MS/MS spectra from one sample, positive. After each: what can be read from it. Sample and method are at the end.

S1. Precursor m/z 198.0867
peakList = [(152.0815,1.000,"C7H10N3O+ (loss of CH2O2)"),(198.0874,0.862,"precursor"),(152.0702,0.144),(180.1015,0.104),(180.0645,0.088),(180.0780,0.046),(124.0747,0.024),(89.9831,0.024),(148.1829,0.023),(100.8746,0.022),(152.0574,0.021),(66.9215,0.021)]
Assignment: Ion C8H12N3O3+, likely [M+H]+ of C8H11N3O3; structure open. (p = 0.90). Retention time: 5.2 min.
Ranked candidates for C8H11N3O3 [M+H]+: N-Acetylhistidine, CC(=O)NC(Cc1cnc[nH]1)C(=O)O: 0.29 | other: 0.71

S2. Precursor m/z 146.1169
peakList = [(100.0755,1.000,"C5H10NO+ (loss of C2H6O)"),(100.1119,0.684,"C6H14N+ (loss of CH2O2)"),(146.1173,0.216,"precursor"),(82.0651,0.128,"C5H8N+ (loss of C2H8O2)"),(128.0704,0.116),(100.0215,0.071),(128.0190,0.068),(101.0596,0.063,"C5H9O2+ (loss of C2H7N)"),(118.0649,0.063),(118.9671,0.056),(72.9368,0.043),(100.0470,0.040),(105.0031,0.035),(86.0962,0.035),(90.9473,0.032),(55.9344,0.028),(128.1070,0.026),(110.0598,0.025)]
Assignment: Ion formula C7H16NO2+; adduct and structure open. (p = 1.00). Retention time: 5.2 min.

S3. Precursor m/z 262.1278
peakList = [(262.1278,1.000,"precursor"),(85.0282,0.406,"C4H5O2+ (loss of C7H15NO4)"),(60.0809,0.134,"C3H10N+"),(218.1382,0.105,"C10H20NO4+ (loss of CO2)"),(203.0546,0.066,"C8H11O6+ (loss of C3H9N)"),(144.1017,0.062,"C7H14NO2+ (loss of C4H6O4)"),(59.0731,0.036),(103.0387,0.016),(58.0650,0.011)]
Assignment: Fragments are those of a acylcarnitine. Mass fits CAR 4:1;O2, C11H19NO6, as [M+H]+. Retention time: 4.9 min.

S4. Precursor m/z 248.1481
peakList = [(248.1487,1.000,"precursor"),(85.0283,0.500,"C4H5O2+ (loss of C7H17NO3)"),(155.0900,0.216),(189.0749,0.166,"C8H13O5+ (loss of C3H9N)"),(60.0810,0.092,"C3H10N+ (loss of C8H12O5)"),(127.0386,0.080,"C6H7O3+ (loss of C5H15NO2)"),(103.0388,0.073,"C4H7O3+ (loss of C7H15NO2)"),(145.0491,0.043,"C6H9O4+ (loss of C5H13NO)"),(144.1021,0.028,"C7H14NO2+ (loss of C4H8O3)"),(231.0972,0.026),(188.0917,0.022,"C8H14NO4+ (loss of C3H8O)"),(159.0750,0.022),(144.1663,0.022),(189.2337,0.022),(73.8883,0.018)]
Assignment: Fragments are those of a acylcarnitine. Mass fits CAR 4:0;O, C11H21NO5, as [M+H]+. The places of the oxygens and of any double bond are not determined. Retention time: 4.9 min.

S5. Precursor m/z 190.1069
peakList = [(144.1019,1.000,"C7H14NO2+ (loss of CH2O2)"),(126.0912,0.582,"C7H12NO+ (loss of CH2O2 + H2O)"),(172.0964,0.504,"C8H14NO3+ (loss of H2O)"),(190.1070,0.311,"precursor"),(110.0599,0.242,"C6H8NO+ (loss of C2H8O3)"),(98.0964,0.094,"C6H12N+ (loss of C2H4O4)"),(130.0860,0.078,"C6H12NO2+ (loss of C2H4O2)"),(83.0854,0.065,"C6H11+ (loss of C2H5NO4)"),(154.0507,0.052),(89.9397,0.036),(75.9213,0.035),(81.0701,0.030)]
Assignment: Ion formula C8H16NO4+; adduct and structure open. (p = 1.00). Retention time: 5.2 min.

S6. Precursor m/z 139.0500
peakList = [(68.9971,1.000,"C3HO2+ (loss of C3H6N2)"),(111.0075,0.654),(139.0498,0.232,"precursor"),(121.0394,0.119,"C6H5N2O+ (loss of H2O)"),(129.0180,0.072),(122.0599,0.070),(55.0181,0.055,"C3H3O+ (loss of C3H4N2O)"),(121.0283,0.039),(95.0603,0.021)]
Assignment: Ion C6H7N2O2+, likely [M+H]+ of C6H6N2O2; structure open. (p = 0.98). Retention time: 5.1 min.
Ranked candidates for C6H6N2O2 [M+H]+: 2-aminonicotinic acid, Nc1ncccc1C(=O)O: 0.08 | Urocanic acid, O=C(O)C=Cc1cnc[nH]1: 0.08 | 2-methanimidoyl-1H-pyrrole-3-carboxylic acid, N=Cc1[nH]ccc1C(=O)O: 0.04 | 1H-diazepine-4-carboxylic acid, O=C(O)C1=CC=CNN=C1: 0.04 | 1H-1,4-diazepine-6-carboxylic acid, O=C(O)C1=CNC=CN=C1: 0.04 | other: 0.72

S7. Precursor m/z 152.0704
peakList = [(152.0705,1.000,"precursor"),(67.0179,0.288,"C4H3O+ (loss of C4H7NO)"),(110.0600,0.248,"C6H8NO+ (loss of C2H2O)"),(107.9597,0.064),(124.0392,0.046,"C6H6NO2+ (loss of C2H4)"),(124.0753,0.040,"C7H10NO+ (loss of CO)"),(56.0497,0.034,"C3H6N+ (loss of C5H4O2)"),(124.0865,0.033),(134.0597,0.028,"C8H8NO+ (loss of H2O)"),(82.0649,0.024,"C5H8N+ (loss of C3H2O2)"),(108.0444,0.023,"C6H6NO+ (loss of C2H4O)"),(107.0490,0.021,"C7H7O+ (loss of CH3NO)"),(115.1575,0.020),(146.1410,0.020),(70.9749,0.018),(60.0346,0.015)]
Assignment: Ion formula C8H10NO2+; adduct and structure open. (p = 0.99). Retention time: 4.8 min.

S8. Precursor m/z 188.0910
peakList = [(188.0913,1.000,"precursor"),(88.0755,0.516,"C4H10NO+ (loss of C4H4O3)"),(170.1534,0.114),(70.0651,0.092,"C4H8N+ (loss of C4H6O4)"),(84.0807,0.087,"C5H10N+ (loss of C3H4O4)"),(170.0808,0.083,"C8H12NO3+ (loss of H2O)"),(126.0545,0.067,"C6H8NO2+ (loss of C2H6O2)"),(142.0861,0.037,"C7H12NO2+ (loss of CH2O2)"),(114.0548,0.035,"C5H8NO2+ (loss of C3H6O2)"),(170.1174,0.035),(128.0705,0.034,"C6H10NO2+ (loss of C2H4O2)"),(152.0702,0.030,"C8H10NO2+ (loss of 2 H2O)"),(160.0971,0.028,"C7H14NO3+ (loss of CO)"),(68.0496,0.027,"C4H6N+ (loss of C4H8O4)"),(88.0215,0.024),(133.8395,0.024),(98.0598,0.022,"C5H8NO+ (loss of C3H6O3)"),(156.8133,0.022)]
Assignment: Ion formula C8H14NO4+; adduct and structure open. (p = 0.98). Retention time: 5.3 min.

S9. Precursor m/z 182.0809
peakList = [(136.0755,1.000,"C8H10NO+ (loss of CH2O2)"),(165.0544,0.611,"C9H9O3+ (loss of NH3)"),(123.0438,0.282,"C7H7O2+ (loss of C2H5NO)"),(154.0721,0.271),(147.0438,0.173,"C9H7O2+ (loss of H2O + NH3)"),(119.0490,0.148,"C8H7O+ (loss of CH5NO2)"),(182.0812,0.091,"precursor"),(139.9816,0.033),(91.0541,0.031,"C7H7+ (loss of C2H5NO3)")]
Assignment: [M+H]+ of Tyrosine (C9H11NO3); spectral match. NC(Cc1ccc(O)cc1)C(=O)O. Retention time: 4.8 min.

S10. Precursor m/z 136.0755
peakList = [(136.0755,1.000,"precursor"),(91.0541,0.977,"C7H7+ (loss of CH3NO)"),(119.0490,0.640,"C8H7O+ (loss of NH3)"),(118.0649,0.049,"C8H8N+ (loss of H2O)"),(55.9346,0.043),(109.0646,0.024),(107.0491,0.022),(90.9475,0.021)]
Assignment: Ion formula C8H10NO+; adduct and structure open. May be an in-source fragment. (p = 1.00). Retention time: 4.4 min.

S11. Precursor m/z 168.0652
peakList = [(168.0653,1.000,"precursor"),(96.0443,0.101,"C5H6NO+ (loss of C3H4O2)"),(150.0913,0.096),(150.0189,0.041),(150.0551,0.040,"C8H8NO2+ (loss of H2O)"),(140.0705,0.039,"C7H10NO2+ (loss of CO)"),(126.0549,0.039,"C6H8NO2+ (loss of C2H2O)"),(116.9659,0.030),(140.0809,0.023),(124.0389,0.019,"C6H6NO2+ (loss of C2H4O)"),(67.9482,0.016),(98.0598,0.016,"C5H8NO+ (loss of C3H2O2)"),(111.1509,0.016),(62.9546,0.014)]
Assignment: Ion C8H10NO3+, likely [M+H]+ of C8H9NO3; structure open. (p = 0.97). Retention time: 4.8 min.

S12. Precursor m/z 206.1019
peakList = [(188.0914,1.000,"C8H14NO4+ (loss of H2O)"),(88.0755,0.753,"C4H10NO+ (loss of C4H6O4)"),(106.0861,0.649,"C4H12NO2+ (loss of C4H4O3)"),(206.1019,0.326,"precursor"),(145.0493,0.131,"C6H9O4+ (loss of C2H7NO)"),(116.0524,0.129),(101.0233,0.109,"C4H5O3+ (loss of C4H11NO2)"),(70.0651,0.098,"C4H8N+ (loss of C4H8O5)"),(170.0802,0.088,"C8H12NO3+ (loss of 2 H2O)"),(165.9918,0.065),(152.0702,0.050,"C8H10NO2+ (loss of 3 H2O)"),(99.0437,0.042,"C5H7O2+ (loss of C3H9NO3)"),(160.0791,0.039),(126.0545,0.039),(142.0683,0.036),(110.0600,0.035),(147.9805,0.032),(90.0546,0.030)]
Assignment: Ion C8H16NO5+, likely [M+H]+ of C8H15NO5; structure open. (p = 0.99). Retention time: 5.4 min.
Ranked candidates for C8H15NO5 [M+H]+: 4-[bis(2-hydroxyethyl)amino]-4-oxobutanoic acid, O=C(O)CCC(=O)N(CCO)CCO: 0.31 | O=C(O)CCC(=O)OCCNCCO (in silico): 0.06 | other: 0.63

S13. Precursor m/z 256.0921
peakList = [(256.0922,1.000,"precursor"),(196.0714,0.182,"C8H10N3O3+ (loss of C2H4O2)"),(210.0869,0.148,"C9H12N3O3+ (loss of CH2O2)"),(150.0661,0.010,"C7H8N3O+ (loss of C3H6O4)"),(164.0809,0.006),(238.0818,0.005)]
Assignment: Ion C10H14N3O5+, likely [M+H]+ of C10H13N3O5; structure open. (p = 0.99). Retention time: 5.4 min.

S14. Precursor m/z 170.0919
peakList = [(170.0923,1.000,"precursor"),(100.0755,0.281,"C5H10NO+ (loss of C2H2N2O)"),(142.0973,0.224,"C6H12N3O+ (loss of CO)"),(124.0866,0.015,"C6H10N3+ (loss of CH2O2)"),(128.0704,0.011),(109.0759,0.008),(82.0649,0.007),(152.0707,0.006)]
Assignment: Ion C7H12N3O2+, likely [M+H]+ of C7H11N3O2; structure open. (p = 0.99). Retention time: 5.1 min.

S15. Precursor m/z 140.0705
peakList = [(140.0705,1.000,"precursor"),(112.0391,0.572,"C5H6NO2+ (loss of C2H4)"),(116.9658,0.316),(138.0548,0.284),(122.0599,0.281,"C7H8NO+ (loss of H2O)"),(116.9720,0.231),(94.0650,0.158,"C6H8N+ (loss of CH2O2)"),(80.0493,0.156,"C5H6N+ (loss of C2H4O2)"),(111.9683,0.147),(70.9417,0.114),(129.9787,0.100),(112.0754,0.088,"C6H10NO+ (loss of CO)"),(88.9523,0.080),(94.0286,0.066,"C5H4NO+ (loss of C2H6O)"),(54.9471,0.050),(57.9350,0.036),(70.0651,0.034,"C4H8N+ (loss of C3H2O2)"),(123.0633,0.032)]
Assignment: Ion formula C7H10NO2+; adduct and structure open. (p = 0.93). Retention time: 5.5 min.

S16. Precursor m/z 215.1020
peakList = [(137.0708,1.000,"C7H9N2O+ (loss of C2H6O3)"),(215.1026,1.000,"precursor"),(179.0811,0.623,"C9H11N2O2+ (loss of 2 H2O)"),(197.0919,0.440,"C9H13N2O3+ (loss of H2O)"),(72.0807,0.310,"C4H10N+ (loss of C5H5NO4)"),(161.0704,0.198,"C9H9N2O+ (loss of 3 H2O)"),(151.0867,0.124,"C8H11N2O+ (loss of CH2O2 + H2O)"),(125.0707,0.096,"C6H9N2O+ (loss of C3H6O3)"),(135.0553,0.088,"C7H7N2O+ (loss of C2H8O3)"),(133.0760,0.083,"C8H9N2+ (loss of CH6O4)"),(61.0286,0.070,"C2H5O2+ (loss of C7H10N2O2)"),(74.0964,0.068,"C4H12N+ (loss of C5H3NO4)"),(70.0651,0.060,"C4H8N+ (loss of C5H7NO4)"),(121.0758,0.060,"C7H9N2+ (loss of C2H6O4)"),(109.0756,0.057,"C6H9N2+ (loss of C3H6O4)"),(71.0684,0.045),(173.0384,0.045),(135.8441,0.034)]
Assignment: Ion C9H15N2O4+, likely [M+H]+ of C9H14N2O4; structure open. (p = 0.97). Retention time: 5.2 min.
Ranked candidates for C9H14N2O4 [M+H]+: 1-(5-methylpyrazin-2-yl)butane-1,2,3,4-tetrol, Cc1cnc(C(O)C(O)C(O)CO)cn1: 0.21 | 1-(6-methylpyrazin-2-yl)butane-1,2,3,4-tetrol, Cc1cncc(C(O)C(O)C(O)CO)n1: 0.15 | 1-(5-methylpyridazin-4-yl)butane-1,2,3,4-tetrol, Cc1cnncc1C(O)C(O)C(O)CO: 0.03 | Cc1nccnc1C(O)C(O)C(O)CO (in silico): 0.03 | other: 0.58

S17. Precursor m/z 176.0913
peakList = [(116.0704,1.000,"C5H10NO2+ (loss of C2H4O2)"),(158.0811,0.840,"C7H12NO3+ (loss of H2O)"),(98.0599,0.534,"C5H8NO+ (loss of C2H6O3)"),(140.0706,0.261,"C7H10NO2+ (loss of 2 H2O)"),(130.0865,0.231,"C6H12NO2+ (loss of CH2O2)"),(70.0651,0.209,"C4H8N+ (loss of C3H6O4)"),(112.0755,0.186,"C6H10NO+ (loss of CH2O2 + H2O)"),(130.1225,0.133),(125.0027,0.075),(92.0807,0.069),(88.0755,0.066,"C4H10NO+ (loss of C3H4O3)"),(134.0811,0.060,"C5H12NO3+ (loss of C2H2O)"),(130.0317,0.057),(152.1554,0.047),(71.0487,0.045,"C4H7O+ (loss of C3H7NO3)")]
Assignment: Ion C7H14NO4+, likely [M+H]+ of C7H13NO4; structure open. (p = 0.98). Retention time: 5.2 min.

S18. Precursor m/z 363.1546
peakList = [(182.0810,1.000,"C9H12NO3+ (loss of C9H11NO3)"),(165.0544,0.644,"C9H9O3+ (loss of C9H14N2O3)"),(136.0756,0.419,"C8H10NO+"),(187.0862,0.066,"C11H11N2O+ (loss of C7H12O5)"),(123.0436,0.048,"C7H7O2+"),(147.0437,0.045,"C9H7O2+"),(82.0341,0.042),(119.0495,0.041,"C8H7O+"),(121.0159,0.033),(327.7045,0.033),(259.9889,0.033),(154.8686,0.028)]
Assignment: Ion formula C18H23N2O6+; adduct and structure open. (p = 1.00). Retention time: 4.5 min.

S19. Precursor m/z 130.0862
peakList = [(130.0861,1.000,"precursor"),(84.0443,0.643,"C4H6NO+ (loss of C2H6O)"),(84.0807,0.431,"C5H10N+ (loss of CH2O2)"),(112.1119,0.336),(112.0754,0.248,"C6H10NO+ (loss of H2O)"),(97.0074,0.196),(88.0390,0.049,"C3H6NO2+ (loss of C3H6)"),(86.0598,0.049,"C4H8NO+ (loss of C2H4O)"),(102.0218,0.048),(107.0008,0.048),(85.0645,0.046,"C5H9O+ (loss of CH3NO)"),(56.0497,0.046,"C3H6N+ (loss of C3H6O2)"),(88.9522,0.042),(70.9417,0.041),(72.9370,0.038),(120.0230,0.037),(86.0058,0.034),(111.9683,0.032)]
Assignment: Ion formula C6H12NO2+; adduct and structure open. (p = 1.00). Retention time: 5.4 min.

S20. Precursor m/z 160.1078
peakList = [(160.1079,1.000,"precursor"),(101.0596,0.277,"C5H9O2+ (loss of CH5N3)"),(100.0756,0.179,"C5H10NO+ (loss of CH4N2O)"),(113.9636,0.172),(131.9741,0.099),(60.0558,0.062),(118.0861,0.057,"C5H12NO2+ (loss of CH2N2)"),(72.9371,0.040),(90.9476,0.040),(55.0544,0.030,"C4H7+ (loss of C2H7N3O2)"),(143.0816,0.021,"C6H11N2O2+ (loss of NH3)"),(82.0651,0.016,"C5H8N+ (loss of CH6N2O2)"),(141.9583,0.016),(125.0708,0.012,"C6H9N2O+ (loss of H2O + NH3)"),(56.9425,0.011),(83.0490,0.011,"C5H7O+ (loss of CH7N3O)"),(142.0975,0.008),(108.9581,0.007)]
Assignment: Ion C6H14N3O2+, likely [M+H]+ of C6H13N3O2; structure open. (p = 0.94). Retention time: 4.8 min.
Ranked candidates for C6H13N3O2 [M+H]+: delta-guanidinovaleric acid, N=C(N)NCCCCC(=O)O: 0.49 | other: 0.51

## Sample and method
Organism: Homo sapiens
Sample metadata: method: LC-MS/MS positive, data-dependent MS2 setting IE2; treatment: smokers; material: urine
Dataset: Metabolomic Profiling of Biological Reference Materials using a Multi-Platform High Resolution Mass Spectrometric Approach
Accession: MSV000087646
